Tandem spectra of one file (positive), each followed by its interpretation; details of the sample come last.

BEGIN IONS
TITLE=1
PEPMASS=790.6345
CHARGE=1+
790.6329 100 C44H89NO8P+ precursor
788.1127 2
782.6082 12
641.5900 16 C43H77O3+ (loss of CH12NO5P)
605.5505 1
184.0734 19 C5H15NO4P+
END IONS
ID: [M+H]+ of PC 36:0, C44H88NO8P (rule-based lipid annotation). Retention 459 s.

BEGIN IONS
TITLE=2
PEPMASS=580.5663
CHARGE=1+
565.5685 100
562.5547 84 C37H72NO2+ (loss of H2O)
547.5355 7
544.5533 8
532.5325 47
532.4439 6
515.5021 5
515.4304 5
515.3984 3
327.3482 3
327.3329 6
310.3120 28 C20H40NO+
309.3293 13
302.1433 36
301.1399 34
299.3048 9
292.2961 9
282.2809 24 C18H36NO+
281.2957 11
264.2693 40 C18H34N+
252.2665 4
250.2555 5
151.0972 26
END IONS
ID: Fragments are those of a ceramide. Mass fits Cer 18:1;O2/19:0, C37H73NO3, as [M+H]+. Retention 461 s.

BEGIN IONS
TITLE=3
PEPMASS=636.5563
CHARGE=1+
636.5580 100 C39H74NO5+ precursor
623.6221 12
623.4991 2
619.5325 45 C39H71O5+ (loss of NH3)
601.5212 70 C39H69O4+ (loss of H2O + NH3)
580.5468 12
565.5676 13
562.5566 19 C37H72NO2+ (loss of C2H2O3)
532.5298 6
363.2898 63 C23H39O3+
339.2889 5 C21H39O3+
337.2741 4 C21H37O3+
313.2751 66 C19H37O3+
310.3090 2
302.1459 6
301.1418 5
289.2539 17 C20H33O+
282.2784 3 C18H36NO+
271.2427 7 C20H31+
264.2689 6 C18H34N+
END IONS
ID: Composition C39H74NO5+; not identified further. Confidence 1.00. Retention 462 s.

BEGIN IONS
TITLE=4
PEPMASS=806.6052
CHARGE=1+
806.6043 100 C47H85NO7P+ precursor
788.5939 1 C47H83NO6P+ (loss of H2O)
750.5444 1
748.6100 1
732.5901 11
721.5065 6 C41H72NO7P+•
665.5885 22 C45H77O3+ (loss of C2H8NO4P)
591.5734 10 C39H75O3+
538.3291 2 C29H49NO6P+
415.3223 22 C27H43O3+
392.2935 10 C20H43NO4P+
307.3000 1
184.0733 3 C5H15NO4P+
END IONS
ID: Composition C47H85NO7P+; not identified further. Likely class: Glycerophospholipids. Confidence 0.98. Retention 463 s.

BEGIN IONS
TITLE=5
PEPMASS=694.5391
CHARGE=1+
694.5345 17 C37H77NO8P+ precursor
591.4967 100 C37H67O5+ (loss of H10NO3P)
586.5406 7 C35H72NO5+ (loss of C2H5O3P)
579.5347 61
551.5013 33
313.2734 19 C19H37O3+
END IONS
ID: Ion C37H77NO8P+, likely [M+NH4]+ of C37H73O8P; structure open. Likely class: Glycerophospholipids. Confidence 0.91. Retention 470 s.

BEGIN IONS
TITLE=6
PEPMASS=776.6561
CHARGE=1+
776.6514 100 C44H91NO7P+ precursor
720.5532 5
716.4553 1
707.6824 2
707.5023 23
652.6354 17
652.5433 3
635.5360 2 C36H76O6P+ (loss of C8H15NO)
617.5125 15
579.5355 12 C37H71O4+ (loss of C7H20NO3P)
392.2929 4 C20H43NO4P+
385.2748 9 C25H37O3+
184.0729 23 C5H15NO4P+
END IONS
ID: [M+H]+ of PC O-36:0, C44H90NO7P (rule-based lipid annotation). Only the total of carbons and double bonds is known. Retention 478 s.

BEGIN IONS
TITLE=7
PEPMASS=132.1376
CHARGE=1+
132.1380 100 C7H18NO+ precursor
115.0864 8
114.1298 9
90.0903 7
86.0973 72 C5H12N+ (loss of C2H6O)
72.0816 5 C4H10N+ (loss of C3H8O)
58.0672 13
END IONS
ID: Ion C7H18NO+, likely [M+H]+ of C7H17NO; structure open. Likely class: Organonitrogen compounds. Confidence 0.92. Retention 479 s.

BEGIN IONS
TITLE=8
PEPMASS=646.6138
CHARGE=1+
628.6036 100 C42H78NO2+ (loss of H2O)
627.5364 3
620.6012 4 C40H78NO3+ (loss of C2H2)
610.5945 10 C42H76NO+ (loss of 2 H2O)
602.5879 17 C40H76NO2+ (loss of C2H4O)
342.3086 4
341.3060 14 C21H41O3+
287.2373 7 C20H31O+
280.2635 5 C18H34NO+
269.2272 3
264.2682 7 C18H34N+
262.2534 34 C18H32N+
END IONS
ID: Composition C42H80NO3+; not identified further. Likely class: Sphingolipids. Confidence 0.99. Retention 483 s.

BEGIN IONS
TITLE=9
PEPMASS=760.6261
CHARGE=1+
619.6040 69 C41H79O3+ (loss of C2H8NO4P)
589.5324 21 C35H74O4P+ (loss of C8H13NO3)
589.4613 4
553.4606 47 C30H66O6P+
535.5265 4
184.0734 100 C5H15NO4P+
END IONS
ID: Composition C43H87NO7P+; not identified further. Confidence 0.99. Retention 490 s.

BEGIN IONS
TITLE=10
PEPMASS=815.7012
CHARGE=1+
815.7021 100 C47H96N2O6P+ precursor
797.6960 1
760.5934 14
619.6013 2 C41H79O3+ (loss of C6H17N2O3P)
184.0736 25 C5H15NO4P+
END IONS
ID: SM 42:1;O2, C47H95N2O6P, [M+H]+; sphingomyelin by its class-specific fragments. Retention 490 s.

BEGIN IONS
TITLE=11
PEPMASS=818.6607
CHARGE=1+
818.6662 100 C46H93NO8P+ precursor
760.6199 6 C43H87NO7P+ (loss of C3H6O)
760.5861 23 C42H83NO8P+ (loss of C4H10)
651.6439 11
651.6106 4 C45H79O2+ (loss of CH14NO6P)
651.5293 15
651.4613 4
633.5874 5
608.5992 2
608.5742 2
608.5330 4
608.4054 4
608.3805 5
591.5490 3 C35H76O4P+
590.6118 2
590.5856 11 C39H76NO2+
572.5800 2
449.4223 2
449.3408 55
449.2961 3
442.3299 5 C21H49NO6P+
425.2977 6
366.2901 2
366.2589 15
366.1998 2
279.0933 3
264.2718 6
250.2562 5
185.0769 4
184.0740 38 C5H15NO4P+
END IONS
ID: [M+H]+ of PC 38:0, C46H92NO8P (rule-based lipid annotation). Retention 493 s.

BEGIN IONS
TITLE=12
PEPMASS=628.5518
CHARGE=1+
523.4752 26 C33H63O4+ (loss of C4H11NO2)
467.4205 29
439.3817 33
411.3565 49
411.3326 21
383.3167 100 C23H43O4+
355.3009 9
355.2790 13
309.2884 12
211.2030 7
57.0715 6
END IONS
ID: Lipid: TG 34:0 (C37H70O6, [M+NH4]+). Only the total of carbons and double bonds is known. Retention 494 s.

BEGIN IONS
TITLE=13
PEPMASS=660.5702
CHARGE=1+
660.5736 11 C40H79KNO3+ precursor
655.6462 8
655.5714 16
619.5292 100
534.5230 15 C35H68NO2+ (loss of C5H11KO)
516.5147 5 C35H66NO+ (loss of C5H13KO2)
311.2415 3
END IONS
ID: [M+K]+ of Cer 40:1;O2, C40H79NO3. This ion alone may not settle the call. Confidence 0.92. Retention 503 s.

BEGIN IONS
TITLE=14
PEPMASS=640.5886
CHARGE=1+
640.5905 55 C39H78NO5+ precursor
623.5625 11 C39H75O5+ (loss of NH3)
622.6145 16
605.5520 100 C39H73O4+ (loss of H2O + NH3)
604.6065 85
586.5912 10
341.3064 54 C21H41O3+
339.2902 52 C21H39O3+
282.2788 6 C18H36NO+
264.2701 43 C18H34N+
252.2687 4
END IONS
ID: Composition C39H78NO5+; not identified further. Likely class: Glycerolipids. Confidence 1.00. Retention 505 s.

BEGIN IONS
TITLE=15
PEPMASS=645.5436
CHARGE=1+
640.5889 36
623.5645 6
622.6139 5
605.5532 100 C39H73O4+ (loss of HNaO)
604.6047 29
586.5892 3
341.3057 40 C21H41O3+
339.2901 42 C21H39O3+
264.2708 3
END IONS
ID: Ion C39H74NaO5+, likely [M+Na]+ of C39H74O5; structure open. Likely class: Glycerolipids. Confidence 0.99. Retention 505 s.

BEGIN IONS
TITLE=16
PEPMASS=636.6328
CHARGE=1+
636.6257 30 C41H82NO3+ precursor
619.5674 4
618.6202 100 C41H80NO2+ (loss of H2O)
600.6343 7
348.3805 4
348.3542 6
282.2791 8 C18H36NO+
264.2695 60 C18H34N+
252.2671 7
END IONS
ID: ceramide; Cer 18:1;O2/23:0; C41H81NO3; [M+H]+. Double-bond positions are not determined. Retention 518 s.

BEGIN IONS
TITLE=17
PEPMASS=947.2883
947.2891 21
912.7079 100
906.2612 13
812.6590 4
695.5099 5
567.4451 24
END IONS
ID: Unknown. Retention 563 s.

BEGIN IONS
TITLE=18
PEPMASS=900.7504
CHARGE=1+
900.7471 100 C59H98NO5+ precursor
883.7194 15 C59H95O5+ (loss of NH3)
865.7092 4 C59H93O4+ (loss of H2O + NH3)
557.4952 1 C37H65O3+
555.4785 28 C37H63O3+
481.4417 2 C34H57O+
385.2751 6 C25H37O3+
352.3582 18 C23H46NO+
352.2470 9
311.2361 3 C22H31O+
293.2274 2 C22H29+
END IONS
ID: Composition C59H98NO5+; not identified further. Likely class: Glycerolipids. Confidence 0.98. Retention 573 s.

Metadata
Organism or sample type: Mus musculus
Time: 1 year old
Material: retinal tissue
Genotype: Abca1/Abcg1 double knockout, rod specific
Project: Metabolomics Workbench ST000682 - GNPS - Retinal tissue knockout to study efflux of cholesterol (AGCA1/G1 double KO - TY and LysM cre) - part II
Repository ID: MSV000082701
